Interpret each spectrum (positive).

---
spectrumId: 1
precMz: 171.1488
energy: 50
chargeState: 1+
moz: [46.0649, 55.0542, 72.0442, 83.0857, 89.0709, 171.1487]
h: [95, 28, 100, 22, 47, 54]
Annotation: 3-Cyclohexyl-1,1-dimethylurea, CN(C)C(=O)NC1CCCCC1; C9H18N2O, [M+H]+. No standard was run. Class: Organic carbonic acids and derivatives. Estimated probability 0.92. Retention time: 199 s.
Peaks:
  171.1487: precursor
  89.0709: C3H9N2O+
  83.0857: C6H11+
  72.0442: C3H6NO+
  55.0542: C4H7+
  46.0649: C2H8N+
Possible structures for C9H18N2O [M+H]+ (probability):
  0.92 3-Cyclohexyl-1,1-dimethylurea, CN(C)C(=O)NC1CCCCC1
  0.08 not listed

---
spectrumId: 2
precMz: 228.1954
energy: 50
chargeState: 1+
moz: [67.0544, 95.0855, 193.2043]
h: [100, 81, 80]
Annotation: The ion is C13H26NO2+. Estimated probability 0.98. Retention time: 200 s.
Peaks:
  95.0855: C7H11+
  67.0544: C5H7+

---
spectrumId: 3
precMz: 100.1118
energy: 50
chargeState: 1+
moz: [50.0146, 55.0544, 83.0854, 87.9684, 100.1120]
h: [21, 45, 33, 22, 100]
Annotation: The ion is C6H14N+. Estimated probability 1.00. Retention time: 200 s.
Peaks:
  100.1120: precursor
  83.0854: C6H11+
  55.0544: C4H7+

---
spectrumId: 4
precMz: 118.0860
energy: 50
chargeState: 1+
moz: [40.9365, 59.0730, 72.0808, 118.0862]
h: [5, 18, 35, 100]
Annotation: The ion is C5H12NO2+. Class: Carboxylic acids and derivatives. Estimated probability 1.00. Retention time: 201 s.
Peaks:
  118.0862: precursor
  72.0808: C4H10N+

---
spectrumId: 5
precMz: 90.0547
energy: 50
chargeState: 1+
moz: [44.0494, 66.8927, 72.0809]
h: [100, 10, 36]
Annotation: The ion is C3H8NO2+. Estimated probability 1.00. Retention time: 201 s.
Peaks:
  44.0494: C2H6N+
Possible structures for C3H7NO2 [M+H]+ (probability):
  0.09 beta-Alanine, NCCC(=O)O
  0.04 Sarcosine, CNCC(=O)O
  0.03 Alanine, CC(N)C(=O)O
  0.84 not listed

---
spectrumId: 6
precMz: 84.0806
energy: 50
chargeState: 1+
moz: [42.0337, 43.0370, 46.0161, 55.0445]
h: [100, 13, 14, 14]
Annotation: The ion is C5H10N+. Possibly formed in the source. Estimated probability 1.00. Retention time: 202 s.
Peaks:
  42.0337: C2H4N+

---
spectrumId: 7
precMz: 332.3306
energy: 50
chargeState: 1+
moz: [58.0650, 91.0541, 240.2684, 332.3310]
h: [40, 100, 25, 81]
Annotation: Benzyl-dimethyl-tetradecylammonium, CCCCCCCCCCCCCC[N+](C)(C)Cc1ccccc1 or a close isomer (C23H42N, [M]+). Class: Benzene and substituted derivatives. Estimated probability 0.97. Retention time: 203 s.
Peaks:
  332.3310: precursor
  240.2684: C16H34N+
  91.0541: C7H7+
  58.0650: C3H8N+
Possible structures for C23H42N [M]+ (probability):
  0.97 Benzyl-dimethyl-tetradecylammonium, CCCCCCCCCCCCCC[N+](C)(C)Cc1ccccc1
  0.03 not listed

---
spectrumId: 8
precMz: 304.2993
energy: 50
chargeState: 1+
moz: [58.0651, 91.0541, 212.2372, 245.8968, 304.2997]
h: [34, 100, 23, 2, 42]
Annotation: The ion is C21H38N+. Class: Benzene and substituted derivatives. Estimated probability 1.00. Retention time: 203 s.
Peaks:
  304.2997: precursor
  212.2372: C14H30N+
  91.0541: C7H7+
  58.0651: C3H8N+

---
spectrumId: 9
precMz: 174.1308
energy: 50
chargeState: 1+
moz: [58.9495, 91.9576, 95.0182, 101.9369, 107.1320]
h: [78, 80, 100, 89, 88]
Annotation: Unknown. Retention time: 203 s.

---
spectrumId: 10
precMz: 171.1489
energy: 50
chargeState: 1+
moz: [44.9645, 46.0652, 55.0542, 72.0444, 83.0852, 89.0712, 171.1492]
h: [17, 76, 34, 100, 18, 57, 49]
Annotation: 3-Cyclohexyl-1,1-dimethylurea, CN(C)C(=O)NC1CCCCC1; C9H18N2O, [M+H]+. No standard was run. Class: Organic carbonic acids and derivatives. Estimated probability 0.92. Retention time: 204 s.
Peaks:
  171.1492: precursor
  89.0712: C3H9N2O+
  83.0852: C6H11+
  72.0444: C3H6NO+
  55.0542: C4H7+
  46.0652: C2H8N+
Possible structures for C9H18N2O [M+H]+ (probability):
  0.92 3-Cyclohexyl-1,1-dimethylurea, CN(C)C(=O)NC1CCCCC1
  0.08 not listed

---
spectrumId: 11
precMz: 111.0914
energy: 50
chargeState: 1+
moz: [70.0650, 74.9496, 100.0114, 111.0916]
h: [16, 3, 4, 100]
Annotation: The ion is C6H11N2+. Estimated probability 0.98. Retention time: 204 s.
Peaks:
  111.0916: precursor
  70.0650: C4H8N+

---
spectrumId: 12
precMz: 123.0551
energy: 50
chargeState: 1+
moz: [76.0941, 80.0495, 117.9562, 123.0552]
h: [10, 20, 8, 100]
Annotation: The ion is C6H7N2O+. Estimated probability 1.00. Retention time: 204 s.
Peaks:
  123.0552: precursor
  80.0495: C5H6N+
Possible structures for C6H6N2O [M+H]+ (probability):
  0.32 Nicotinamide, NC(=O)c1cccnc1
  0.09 Isonicotinamide, NC(=O)c1ccncc1
  0.05 4H-pyrrolo[1,2-e][1,2,5]oxadiazine, C1=NOc2cccn2C1
  0.54 not listed

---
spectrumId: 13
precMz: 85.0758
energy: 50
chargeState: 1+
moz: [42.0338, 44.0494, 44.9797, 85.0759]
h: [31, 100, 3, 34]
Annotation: The ion is C4H9N2+. Estimated probability 0.92. Retention time: 206 s.
Peaks:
  85.0759: precursor
  44.0494: C2H6N+
  42.0338: C2H4N+

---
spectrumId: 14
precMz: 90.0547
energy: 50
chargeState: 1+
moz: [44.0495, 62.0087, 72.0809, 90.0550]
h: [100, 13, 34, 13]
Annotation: The ion is C3H8NO2+. Estimated probability 1.00. Retention time: 206 s.
Peaks:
  90.0550: precursor
  44.0495: C2H6N+
Possible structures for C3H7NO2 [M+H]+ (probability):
  0.09 Alanine, CC(N)C(=O)O
  0.03 Sarcosine, CNCC(=O)O
  0.88 not listed

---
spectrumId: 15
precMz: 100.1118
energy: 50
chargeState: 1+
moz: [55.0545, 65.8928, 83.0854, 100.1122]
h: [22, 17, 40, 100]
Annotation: The ion is C6H14N+. Estimated probability 1.00. Retention time: 206 s.
Peaks:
  100.1122: precursor
  83.0854: C6H11+
  55.0545: C4H7+

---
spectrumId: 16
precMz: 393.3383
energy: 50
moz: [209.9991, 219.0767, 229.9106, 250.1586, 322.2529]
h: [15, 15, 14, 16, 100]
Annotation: No confident match or formula. Retention time: 206 s.

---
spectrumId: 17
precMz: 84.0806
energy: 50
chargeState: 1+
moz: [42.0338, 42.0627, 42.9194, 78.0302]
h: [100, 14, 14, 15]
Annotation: The ion is C5H10N+. Possibly formed in the source. Estimated probability 1.00. Retention time: 207 s.
Peaks:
  42.0338: C2H4N+

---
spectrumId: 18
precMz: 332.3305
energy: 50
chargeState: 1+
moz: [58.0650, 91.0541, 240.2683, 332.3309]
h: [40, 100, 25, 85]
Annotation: Benzyl-dimethyl-tetradecylammonium, CCCCCCCCCCCCCC[N+](C)(C)Cc1ccccc1 or a close isomer (C23H42N, [M]+). Class: Benzene and substituted derivatives. Estimated probability 0.97. Retention time: 207 s.
Peaks:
  332.3309: precursor
  240.2683: C16H34N+
  91.0541: C7H7+
  58.0650: C3H8N+
Possible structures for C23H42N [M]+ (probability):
  0.97 Benzyl-dimethyl-tetradecylammonium, CCCCCCCCCCCCCC[N+](C)(C)Cc1ccccc1
  0.03 not listed

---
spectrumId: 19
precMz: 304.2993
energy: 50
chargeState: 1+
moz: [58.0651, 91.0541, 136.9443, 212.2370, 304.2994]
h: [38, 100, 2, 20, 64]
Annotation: Benzododecinium, CCCCCCCCCCCC[N+](C)(C)Cc1ccccc1 or a close isomer (C21H38N, [M]+). Class: Benzene and substituted derivatives. Estimated probability 0.97. Retention time: 207 s.
Peaks:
  304.2994: precursor
  212.2370: C14H30N+
  91.0541: C7H7+
  58.0651: C3H8N+
Possible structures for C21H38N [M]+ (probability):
  0.97 Benzododecinium, CCCCCCCCCCCC[N+](C)(C)Cc1ccccc1
  0.03 not listed

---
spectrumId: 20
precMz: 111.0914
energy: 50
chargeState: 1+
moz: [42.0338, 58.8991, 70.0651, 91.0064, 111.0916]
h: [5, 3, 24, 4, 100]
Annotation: The ion is C6H11N2+. Estimated probability 0.98. Retention time: 208 s.
Peaks:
  111.0916: precursor
  70.0651: C4H8N+
  42.0338: C2H4N+

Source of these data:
MS platform: Thermo Orbitrap Exploris 240
Run details: run type: blank
Project: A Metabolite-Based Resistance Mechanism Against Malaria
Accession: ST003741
